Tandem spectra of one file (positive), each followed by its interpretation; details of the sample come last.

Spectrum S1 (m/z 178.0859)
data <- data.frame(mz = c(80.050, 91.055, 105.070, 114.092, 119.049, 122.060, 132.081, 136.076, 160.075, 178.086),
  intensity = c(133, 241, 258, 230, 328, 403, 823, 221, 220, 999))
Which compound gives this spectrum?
Composition C10H12NO2+; not identified further. Estimated probability 0.95. Elutes at 34 s.
Peaks:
- 80.050 C5H6N+ loss of C5H6O2
- 91.055 C7H7+ loss of C3H5NO2
- 105.070 C8H9+ loss of C2H3NO2
- 119.049 C8H7O+ loss of C2H5NO
- 122.060 C7H8NO+ loss of C3H4O
- 132.081 C9H10N+ loss of CH2O2
- 136.076 C8H10NO+ loss of C2H2O
- 160.075 C10H10NO+ loss of H2O
- 178.086 C10H12NO2+ (precursor)

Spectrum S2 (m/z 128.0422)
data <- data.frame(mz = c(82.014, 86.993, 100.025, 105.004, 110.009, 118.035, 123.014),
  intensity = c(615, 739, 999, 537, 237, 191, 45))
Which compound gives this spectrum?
Unassigned. Elutes at 49 s.

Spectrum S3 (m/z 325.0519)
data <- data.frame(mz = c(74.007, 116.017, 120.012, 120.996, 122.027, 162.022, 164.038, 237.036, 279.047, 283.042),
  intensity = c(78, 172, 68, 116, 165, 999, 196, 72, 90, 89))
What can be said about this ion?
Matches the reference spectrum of N,N'-Diacetyl-L-cystine. Formula C10H16N2O6S2, ion [M+H]+, structure CC(=O)NC(CSSCC(NC(C)=O)C(=O)O)C(=O)O. Belongs to Carboxylic acids and derivatives. Elutes at 40 s.
Peaks:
- 74.007 C2H4NS+
- 116.017 C4H6NOS+
- 120.012 C3H6NO2S+
- 120.996 C3H5O3S+
- 122.027 C3H8NO2S+
- 162.022 C5H8NO3S+ from *SCC(NC(C)=O)C(=O)O
- 164.038 C5H10NO3S+ from *SCC(NC(C)=O)C(=O)O
- 237.036 C7H13N2O3S2+ loss of C3H4O3
- 279.047 C9H15N2O4S2+ loss of CH2O2
- 283.042 C8H15N2O5S2+ loss of C2H2O

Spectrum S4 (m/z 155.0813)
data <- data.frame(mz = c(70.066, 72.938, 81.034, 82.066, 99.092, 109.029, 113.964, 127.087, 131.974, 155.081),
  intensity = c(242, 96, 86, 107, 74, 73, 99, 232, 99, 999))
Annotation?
Composition C7H11N2O2+; not identified further. Class: Carboxylic acids and derivatives. Estimated probability 0.99. Elutes at 37 s.
Possible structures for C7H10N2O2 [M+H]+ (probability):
- 3-propylidenepiperazine-2,5-dione, CCC=C1NC(=O)CNC1=O, p=0.04
- 3-propan-2-ylidenepiperazine-2,5-dione, CC(C)=C1NC(=O)CNC1=O, p=0.03
- Cyclo-prolylglycine, O=C1NCC(=O)N2CCCC12, p=0.03
- not listed, p=0.90
Peaks:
- 70.066 C4H8N+ loss of C3H3NO2
- 81.034 C5H5O+ loss of C2H6N2O
- 82.066 C5H8N+ loss of C2H3NO2
- 99.092 C5H11N2+ loss of C2O2
- 109.029 C6H5O2+ loss of CH6N2
- 127.087 C6H11N2O+ loss of CO
- 155.081 C7H11N2O2+ (precursor)

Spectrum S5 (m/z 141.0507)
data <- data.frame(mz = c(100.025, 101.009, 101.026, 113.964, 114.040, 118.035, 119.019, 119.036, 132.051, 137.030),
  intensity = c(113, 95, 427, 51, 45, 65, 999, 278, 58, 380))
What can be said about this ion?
Unknown. Elutes at 47 s.

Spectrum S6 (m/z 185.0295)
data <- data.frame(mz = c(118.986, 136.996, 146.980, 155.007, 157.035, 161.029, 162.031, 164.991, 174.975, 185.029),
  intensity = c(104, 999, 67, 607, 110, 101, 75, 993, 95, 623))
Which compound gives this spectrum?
Not annotated. Elutes at 58 s.

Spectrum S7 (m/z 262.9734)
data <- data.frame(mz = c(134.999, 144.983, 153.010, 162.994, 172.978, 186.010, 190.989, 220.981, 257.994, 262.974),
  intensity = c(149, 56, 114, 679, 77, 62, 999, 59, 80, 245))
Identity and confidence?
No annotation. Elutes at 64 s.

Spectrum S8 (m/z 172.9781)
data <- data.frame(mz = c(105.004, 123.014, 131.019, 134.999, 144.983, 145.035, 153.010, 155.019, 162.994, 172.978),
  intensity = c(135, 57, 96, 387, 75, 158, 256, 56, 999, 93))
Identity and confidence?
No confident match or formula. Elutes at 55 s.

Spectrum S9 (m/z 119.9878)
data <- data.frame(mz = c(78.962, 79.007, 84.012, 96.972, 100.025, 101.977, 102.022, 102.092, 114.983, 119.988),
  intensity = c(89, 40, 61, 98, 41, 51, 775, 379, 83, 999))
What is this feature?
Unassigned. Elutes at 68 s.

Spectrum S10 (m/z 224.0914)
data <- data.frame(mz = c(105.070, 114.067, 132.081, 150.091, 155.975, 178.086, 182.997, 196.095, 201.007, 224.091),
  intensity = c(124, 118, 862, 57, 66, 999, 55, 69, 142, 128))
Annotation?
Likely formula C11H13NO4 ([M+H]+, ion C11H14NO4+). Class: Carboxylic acids and derivatives. Estimated probability 0.95. Elutes at 36 s.
Possible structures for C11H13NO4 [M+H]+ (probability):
- 2-(carboxymethylamino)-3-phenylpropanoic acid, O=C(O)CNC(Cc1ccccc1)C(=O)O, p=0.25
- not listed, p=0.75
Peaks:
- 105.070 C8H9+
- 132.081 C9H10N+ loss of C2H4O4
- 150.091 C9H12NO+ loss of C2H2O3
- 178.086 C10H12NO2+ loss of CH2O2
- 224.091 C11H14NO4+ (precursor)

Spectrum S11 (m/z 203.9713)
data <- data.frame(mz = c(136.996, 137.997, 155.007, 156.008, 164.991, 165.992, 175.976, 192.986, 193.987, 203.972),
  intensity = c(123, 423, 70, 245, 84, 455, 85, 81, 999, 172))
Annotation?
Unknown. Elutes at 57 s.

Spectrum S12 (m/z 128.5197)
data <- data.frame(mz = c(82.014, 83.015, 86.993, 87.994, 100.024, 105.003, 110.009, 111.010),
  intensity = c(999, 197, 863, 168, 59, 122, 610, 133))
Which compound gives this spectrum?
Not annotated. Elutes at 58 s.

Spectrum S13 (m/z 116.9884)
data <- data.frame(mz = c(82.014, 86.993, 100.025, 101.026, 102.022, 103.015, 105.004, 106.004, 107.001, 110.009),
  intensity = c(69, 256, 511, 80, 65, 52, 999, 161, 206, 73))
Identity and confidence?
No confident match or formula. Elutes at 59 s.

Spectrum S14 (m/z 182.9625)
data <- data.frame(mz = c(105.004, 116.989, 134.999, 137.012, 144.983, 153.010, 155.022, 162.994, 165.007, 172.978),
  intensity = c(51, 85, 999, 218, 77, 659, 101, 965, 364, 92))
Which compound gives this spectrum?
No annotation. Elutes at 48 s.

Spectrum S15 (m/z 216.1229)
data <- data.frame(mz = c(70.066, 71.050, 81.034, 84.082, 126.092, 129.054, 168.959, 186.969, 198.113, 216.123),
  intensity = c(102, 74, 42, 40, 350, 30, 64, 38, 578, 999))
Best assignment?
Composition C10H18NO4+; not identified further. Estimated probability 1.00. Elutes at 44 s.
Peaks:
- 70.066 C4H8N+
- 71.050 C4H7O+
- 81.034 C5H5O+
- 84.082 C5H10N+
- 126.092 C7H12NO+ loss of C3H6O3
- 129.054 C6H9O3+ loss of C4H9NO
- 198.113 C10H16NO3+ loss of H2O
- 216.123 C10H18NO4+ (precursor)

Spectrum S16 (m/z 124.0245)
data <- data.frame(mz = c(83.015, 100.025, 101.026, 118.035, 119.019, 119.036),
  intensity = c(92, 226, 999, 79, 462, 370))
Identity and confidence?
No annotation. Elutes at 49 s.

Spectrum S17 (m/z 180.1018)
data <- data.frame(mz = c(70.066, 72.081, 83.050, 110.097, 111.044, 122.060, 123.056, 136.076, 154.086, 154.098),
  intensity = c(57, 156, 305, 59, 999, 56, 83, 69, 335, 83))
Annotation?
Composition C10H14NO2+; not identified further. Estimated probability 1.00. Elutes at 45 s.
Peaks:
- 70.066 C4H8N+
- 72.081 C4H10N+
- 83.050 C5H7O+ loss of C5H7NO
- 110.097 C7H12N+ loss of C3H2O2
- 111.044 C6H7O2+ loss of C4H7N
- 122.060 C7H8NO+ loss of C3H6O
- 136.076 C8H10NO+ loss of C2H4O
- 154.086 C8H12NO2+ loss of C2H2

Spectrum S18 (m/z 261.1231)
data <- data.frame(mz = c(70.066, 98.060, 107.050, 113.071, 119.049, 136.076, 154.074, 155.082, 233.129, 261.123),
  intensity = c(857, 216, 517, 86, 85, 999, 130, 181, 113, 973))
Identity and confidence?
cyclo(tyrosyl-prolyl), C14H16N2O3, [M+H]+, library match (level 2). SMILES O=C1C(Cc2ccc(O)cc2)N=C(O)C2CCCN12. Compound class: Carboxylic acids and derivatives. Elutes at 42 s.
Peaks:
- 70.066 C4H8N+ pyrrolinium (proline/pyrrolidine immonium)
- 98.060 C5H8NO+
- 107.050 C7H7O+ hydroxybenzyl
- 113.071 C5H9N2O+
- 119.049 C8H7O+
- 136.076 C8H10NO+ tyrosine immonium
- 154.074 C7H10N2O2+•
- 155.082 C7H11N2O2+ from *C1N=C(O)C2CCCN2C1=O
- 233.129 C13H17N2O2+ loss of CO
- 261.123 C14H17N2O3+ (precursor)

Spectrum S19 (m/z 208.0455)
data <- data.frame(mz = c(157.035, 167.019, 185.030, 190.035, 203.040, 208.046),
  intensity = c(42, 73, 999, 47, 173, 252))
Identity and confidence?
No confident match or formula. Elutes at 49 s.

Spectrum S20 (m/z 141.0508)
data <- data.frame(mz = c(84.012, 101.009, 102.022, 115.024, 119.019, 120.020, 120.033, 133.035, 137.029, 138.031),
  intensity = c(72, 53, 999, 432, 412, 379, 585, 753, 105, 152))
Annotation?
No annotation. Elutes at 51 s.

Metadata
Source: Streptomyces cattleya
Mass spectrometer: Q Exactive
Extract: methanol
Genotype: wild type
Medium: R5A
Dataset: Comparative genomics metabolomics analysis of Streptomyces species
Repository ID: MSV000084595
